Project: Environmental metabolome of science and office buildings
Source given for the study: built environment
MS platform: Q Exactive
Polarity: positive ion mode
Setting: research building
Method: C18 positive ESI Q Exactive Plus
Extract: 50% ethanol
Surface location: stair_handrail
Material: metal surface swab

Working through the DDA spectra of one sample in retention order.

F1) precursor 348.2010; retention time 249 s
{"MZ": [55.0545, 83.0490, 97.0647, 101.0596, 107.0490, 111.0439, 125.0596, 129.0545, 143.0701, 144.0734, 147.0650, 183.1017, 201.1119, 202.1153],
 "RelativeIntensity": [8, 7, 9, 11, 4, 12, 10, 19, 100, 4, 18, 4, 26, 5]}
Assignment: Likely formula C16H26O7 ([M+NH4]+, ion C16H30NO7+).

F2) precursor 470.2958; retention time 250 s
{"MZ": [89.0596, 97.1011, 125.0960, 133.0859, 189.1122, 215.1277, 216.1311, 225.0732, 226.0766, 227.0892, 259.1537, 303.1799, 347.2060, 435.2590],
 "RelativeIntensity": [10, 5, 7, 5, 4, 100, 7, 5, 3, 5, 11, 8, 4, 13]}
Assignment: Likely formula C21H40O10 ([M+NH4]+, ion C21H44NO10+).
Chance of each structure for C21H40O10 [M+NH4]+: 0.19 O=C(O)CCCCCCCC(=O)OCCOCCOCCOCCOCCOCCO (in silico); 0.81 something else

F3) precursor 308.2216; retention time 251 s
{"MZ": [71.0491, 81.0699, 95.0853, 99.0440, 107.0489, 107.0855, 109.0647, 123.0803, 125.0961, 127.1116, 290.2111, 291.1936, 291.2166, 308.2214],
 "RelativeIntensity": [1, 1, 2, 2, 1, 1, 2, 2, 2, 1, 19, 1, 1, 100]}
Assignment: Ion formula C18H30NO3+; adduct and structure open.

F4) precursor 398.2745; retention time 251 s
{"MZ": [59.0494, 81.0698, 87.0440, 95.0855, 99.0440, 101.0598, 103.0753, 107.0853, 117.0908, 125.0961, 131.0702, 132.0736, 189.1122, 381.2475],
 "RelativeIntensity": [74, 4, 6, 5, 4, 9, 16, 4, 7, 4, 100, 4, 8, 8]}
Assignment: Likely formula C18H36O8 ([M+NH4]+, ion C18H40NO8+). Class: Organooxygen compounds.
Chance of each structure for C18H36O8 [M+NH4]+: 0.20 CC(O)COC(C)COC(C)COC(C)COC(C)COC(C)C(=O)O (in silico); 0.03 CC(O)COC(C)COC(C)COC(C)C(=O)OC(C)COC(C)CO; 0.77 something else

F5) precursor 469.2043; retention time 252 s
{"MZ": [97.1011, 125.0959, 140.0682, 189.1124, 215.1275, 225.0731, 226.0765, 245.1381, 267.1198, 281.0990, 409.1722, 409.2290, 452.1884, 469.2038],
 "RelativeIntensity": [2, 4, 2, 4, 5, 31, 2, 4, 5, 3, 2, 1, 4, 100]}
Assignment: Likely formula C21H34O10 ([M+Na]+, ion C21H34NaO10+).

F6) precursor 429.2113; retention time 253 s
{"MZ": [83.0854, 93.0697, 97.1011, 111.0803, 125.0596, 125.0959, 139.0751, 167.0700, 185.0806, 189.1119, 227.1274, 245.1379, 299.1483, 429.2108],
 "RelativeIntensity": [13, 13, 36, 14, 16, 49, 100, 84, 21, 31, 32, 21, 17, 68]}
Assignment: Ion formula C21H33O9+; adduct and structure open.

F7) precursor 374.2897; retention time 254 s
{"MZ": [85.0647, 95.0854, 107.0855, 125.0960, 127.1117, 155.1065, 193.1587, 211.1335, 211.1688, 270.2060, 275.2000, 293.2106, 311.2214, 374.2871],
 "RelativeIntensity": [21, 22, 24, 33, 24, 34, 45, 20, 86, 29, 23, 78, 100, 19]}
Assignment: Ion formula C20H40NO5+; adduct and structure open.

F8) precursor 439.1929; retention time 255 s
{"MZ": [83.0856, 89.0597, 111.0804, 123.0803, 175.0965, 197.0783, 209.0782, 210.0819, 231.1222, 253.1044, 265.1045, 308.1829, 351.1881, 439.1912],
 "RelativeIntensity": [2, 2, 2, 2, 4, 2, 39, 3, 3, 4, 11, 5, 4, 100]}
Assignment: Likely formula C20H32O9 ([M+Na]+, ion C20H32NaO9+).

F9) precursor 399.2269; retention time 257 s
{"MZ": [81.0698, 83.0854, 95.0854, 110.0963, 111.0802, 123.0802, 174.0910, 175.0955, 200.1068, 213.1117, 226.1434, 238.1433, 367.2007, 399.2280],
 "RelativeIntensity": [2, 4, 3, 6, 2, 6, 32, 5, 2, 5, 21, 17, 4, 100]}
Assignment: Formula C23H30N2O4, ion [M+H]+. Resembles Mitragynine (CCC1CN2CCc3c([nH]c4cccc(OC)c34)C2CC1C(=COC)C(=O)OC) but not peak for peak; possibly an isomer.

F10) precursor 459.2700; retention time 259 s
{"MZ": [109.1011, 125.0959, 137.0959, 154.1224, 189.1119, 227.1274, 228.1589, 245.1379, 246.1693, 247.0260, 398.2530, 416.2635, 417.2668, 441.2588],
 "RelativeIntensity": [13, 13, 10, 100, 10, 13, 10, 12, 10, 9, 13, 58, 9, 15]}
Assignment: Likely formula C22H38N2O8 ([M+H]+, ion C22H39N2O8+).

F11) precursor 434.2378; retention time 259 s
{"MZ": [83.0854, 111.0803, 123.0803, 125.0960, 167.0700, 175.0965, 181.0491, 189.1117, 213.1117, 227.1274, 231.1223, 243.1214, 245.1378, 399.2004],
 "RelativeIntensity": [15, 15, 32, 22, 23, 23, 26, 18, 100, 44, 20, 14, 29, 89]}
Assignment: Likely formula C20H32O9 ([M+NH4]+, ion C20H36NO9+).

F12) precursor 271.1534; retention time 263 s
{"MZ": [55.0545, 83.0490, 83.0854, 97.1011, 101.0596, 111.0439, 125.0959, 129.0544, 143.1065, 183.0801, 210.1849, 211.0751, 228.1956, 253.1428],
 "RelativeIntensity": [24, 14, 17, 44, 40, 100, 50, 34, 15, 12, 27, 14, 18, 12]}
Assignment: Ion formula C14H23O5+; adduct and structure open.

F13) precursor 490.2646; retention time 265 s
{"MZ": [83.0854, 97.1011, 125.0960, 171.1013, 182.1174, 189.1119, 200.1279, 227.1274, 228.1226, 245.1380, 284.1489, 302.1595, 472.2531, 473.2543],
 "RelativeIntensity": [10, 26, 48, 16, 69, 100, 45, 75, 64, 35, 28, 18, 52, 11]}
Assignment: Ion formula C23H40NO10+; adduct and structure open.

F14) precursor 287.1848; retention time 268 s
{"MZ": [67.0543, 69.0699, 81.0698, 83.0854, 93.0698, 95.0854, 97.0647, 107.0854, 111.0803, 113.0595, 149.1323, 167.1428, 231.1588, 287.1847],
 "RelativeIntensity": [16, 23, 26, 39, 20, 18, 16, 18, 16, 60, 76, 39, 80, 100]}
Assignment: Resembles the [M+H]+ spectrum of Dodecanedioic acid (O=C(O)CCCCCCCCCCC(=O)O, m/z 231.1591); the precursor differs by +C3H4O. Likely C15H26O5, observed as [M+H]+. The formula is firmer than the structure.

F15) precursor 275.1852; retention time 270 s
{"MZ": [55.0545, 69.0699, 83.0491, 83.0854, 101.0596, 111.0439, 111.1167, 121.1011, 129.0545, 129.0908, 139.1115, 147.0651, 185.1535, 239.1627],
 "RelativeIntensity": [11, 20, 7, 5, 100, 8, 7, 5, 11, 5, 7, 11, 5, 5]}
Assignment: Likely formula C14H26O5 ([M+H]+, ion C14H27O5+).

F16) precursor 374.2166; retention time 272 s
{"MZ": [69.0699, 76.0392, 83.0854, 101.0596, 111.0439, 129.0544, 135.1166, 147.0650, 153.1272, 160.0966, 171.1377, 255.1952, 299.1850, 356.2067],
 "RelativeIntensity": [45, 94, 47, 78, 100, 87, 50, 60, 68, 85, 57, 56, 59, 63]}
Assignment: Likely formula C18H31NO7 ([M+H]+, ion C18H32NO7+).

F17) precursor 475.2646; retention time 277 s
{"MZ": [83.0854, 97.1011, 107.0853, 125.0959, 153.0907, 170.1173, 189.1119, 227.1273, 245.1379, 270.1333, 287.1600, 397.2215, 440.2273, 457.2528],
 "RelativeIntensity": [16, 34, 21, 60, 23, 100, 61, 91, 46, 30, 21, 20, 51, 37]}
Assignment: Unknown.

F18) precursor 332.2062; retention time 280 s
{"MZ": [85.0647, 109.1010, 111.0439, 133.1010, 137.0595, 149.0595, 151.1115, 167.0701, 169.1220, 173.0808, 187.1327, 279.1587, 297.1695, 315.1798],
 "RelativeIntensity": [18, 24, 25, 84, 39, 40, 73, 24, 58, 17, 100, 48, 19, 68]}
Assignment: Likely formula C16H26O6 ([M+NH4]+, ion C16H30NO6+).

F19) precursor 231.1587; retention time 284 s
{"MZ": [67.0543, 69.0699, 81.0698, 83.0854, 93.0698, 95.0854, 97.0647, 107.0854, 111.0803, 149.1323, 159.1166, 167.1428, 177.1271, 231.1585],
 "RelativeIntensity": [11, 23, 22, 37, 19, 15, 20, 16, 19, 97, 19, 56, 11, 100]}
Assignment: Likely formula C12H22O4 ([M+H]+, ion C12H23O4+).
Chance of each structure for C12H22O4 [M+H]+: 0.40 Dodecanedioic acid, O=C(O)CCCCCCCCCCC(=O)O; 0.60 something else

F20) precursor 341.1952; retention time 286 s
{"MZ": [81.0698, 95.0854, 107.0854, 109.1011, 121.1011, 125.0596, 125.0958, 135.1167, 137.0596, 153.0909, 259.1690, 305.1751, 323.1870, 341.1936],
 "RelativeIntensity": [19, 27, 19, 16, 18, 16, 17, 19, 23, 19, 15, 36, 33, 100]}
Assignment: Ion formula C18H29O6+; adduct and structure open.

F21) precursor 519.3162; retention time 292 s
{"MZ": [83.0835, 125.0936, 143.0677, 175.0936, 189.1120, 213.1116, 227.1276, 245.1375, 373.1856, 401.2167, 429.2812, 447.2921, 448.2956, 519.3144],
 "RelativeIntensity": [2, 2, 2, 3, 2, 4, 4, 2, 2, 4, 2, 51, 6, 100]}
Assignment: Not annotated.

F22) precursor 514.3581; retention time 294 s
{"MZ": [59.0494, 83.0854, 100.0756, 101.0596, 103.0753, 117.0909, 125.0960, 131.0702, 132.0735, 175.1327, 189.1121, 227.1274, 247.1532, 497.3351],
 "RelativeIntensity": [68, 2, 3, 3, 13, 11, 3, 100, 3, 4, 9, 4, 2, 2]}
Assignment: Likely formula C24H48O10 ([M+NH4]+, ion C24H52NO10+).
Chance of each structure for C24H48O10 [M+NH4]+: 0.16 CC(O)COC(C)COC(C)COC(C)COC(C)COC(C)COC(C)COC(C)C(=O)O (in silico); 0.08 CC(O)COC(C)COC(C)COC(C)C(=O)OC(C)COC(C)COC(C)COC(C)CO; 0.04 CC(O)COC(C)COC(C)COC(C)COC(C)COC(C)COC(C)COCCC(=O)O; 0.72 something else

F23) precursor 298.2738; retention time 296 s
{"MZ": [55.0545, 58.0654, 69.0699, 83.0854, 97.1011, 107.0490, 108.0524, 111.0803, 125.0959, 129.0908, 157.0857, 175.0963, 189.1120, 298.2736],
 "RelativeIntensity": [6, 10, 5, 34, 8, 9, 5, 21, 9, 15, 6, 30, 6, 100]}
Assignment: Ion formula C18H36NO2+; adduct and structure open.

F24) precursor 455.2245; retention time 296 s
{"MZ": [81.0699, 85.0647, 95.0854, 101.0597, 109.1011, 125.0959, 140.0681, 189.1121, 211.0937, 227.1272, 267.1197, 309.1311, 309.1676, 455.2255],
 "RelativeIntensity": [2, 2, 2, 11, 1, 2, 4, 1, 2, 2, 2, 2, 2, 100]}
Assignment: Likely formula C21H36O9 ([M+Na]+, ion C21H36NaO9+).

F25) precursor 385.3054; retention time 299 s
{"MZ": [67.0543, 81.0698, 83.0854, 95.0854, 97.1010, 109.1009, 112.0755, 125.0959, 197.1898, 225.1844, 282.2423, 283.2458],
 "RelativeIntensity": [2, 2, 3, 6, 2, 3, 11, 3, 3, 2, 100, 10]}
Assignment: Level 3: related to the [M]+ ion of Myristamidopropyl betaine, CCCCCCCCCCCCCC(=O)NCCC[N+](C)(C)CC(=O)O, with +O -H2 (+13.9793 Da). That gives C21H41N2O4+. Most simply CH2 oxidized to a carbonyl, position undetermined. The link is tentative.

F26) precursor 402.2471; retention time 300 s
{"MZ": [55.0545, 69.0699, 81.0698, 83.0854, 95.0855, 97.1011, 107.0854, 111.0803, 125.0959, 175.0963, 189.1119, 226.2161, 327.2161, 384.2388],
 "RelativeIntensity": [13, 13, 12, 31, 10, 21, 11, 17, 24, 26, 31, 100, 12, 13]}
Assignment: Likely formula C20H35NO7 ([M+H]+, ion C20H36NO7+).

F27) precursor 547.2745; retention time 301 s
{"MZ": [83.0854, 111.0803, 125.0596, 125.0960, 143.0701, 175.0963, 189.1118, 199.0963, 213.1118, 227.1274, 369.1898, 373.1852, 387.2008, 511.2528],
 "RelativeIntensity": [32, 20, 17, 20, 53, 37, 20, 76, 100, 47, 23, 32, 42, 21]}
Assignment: Ion formula probably C26H43O12+. This ion alone may not settle the call.

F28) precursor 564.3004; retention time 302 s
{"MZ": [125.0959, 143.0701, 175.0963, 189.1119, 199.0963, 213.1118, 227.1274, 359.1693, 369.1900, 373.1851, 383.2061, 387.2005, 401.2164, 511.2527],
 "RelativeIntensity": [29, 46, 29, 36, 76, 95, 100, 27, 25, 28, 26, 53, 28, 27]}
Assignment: Likely formula C26H42O12 ([M+NH4]+, ion C26H46NO12+).

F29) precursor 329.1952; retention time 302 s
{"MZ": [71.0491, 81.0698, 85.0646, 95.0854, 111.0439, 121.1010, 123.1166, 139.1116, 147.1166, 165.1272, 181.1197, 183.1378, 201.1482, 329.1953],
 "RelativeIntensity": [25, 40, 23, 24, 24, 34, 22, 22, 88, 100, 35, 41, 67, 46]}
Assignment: Ion formula C17H29O6+; adduct and structure open.

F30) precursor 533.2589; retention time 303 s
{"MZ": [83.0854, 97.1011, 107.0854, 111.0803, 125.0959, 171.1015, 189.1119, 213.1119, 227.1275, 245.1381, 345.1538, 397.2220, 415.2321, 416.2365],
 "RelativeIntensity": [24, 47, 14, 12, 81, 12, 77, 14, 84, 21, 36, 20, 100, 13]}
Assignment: Level 4: C25H40O12 | [M+H]+.
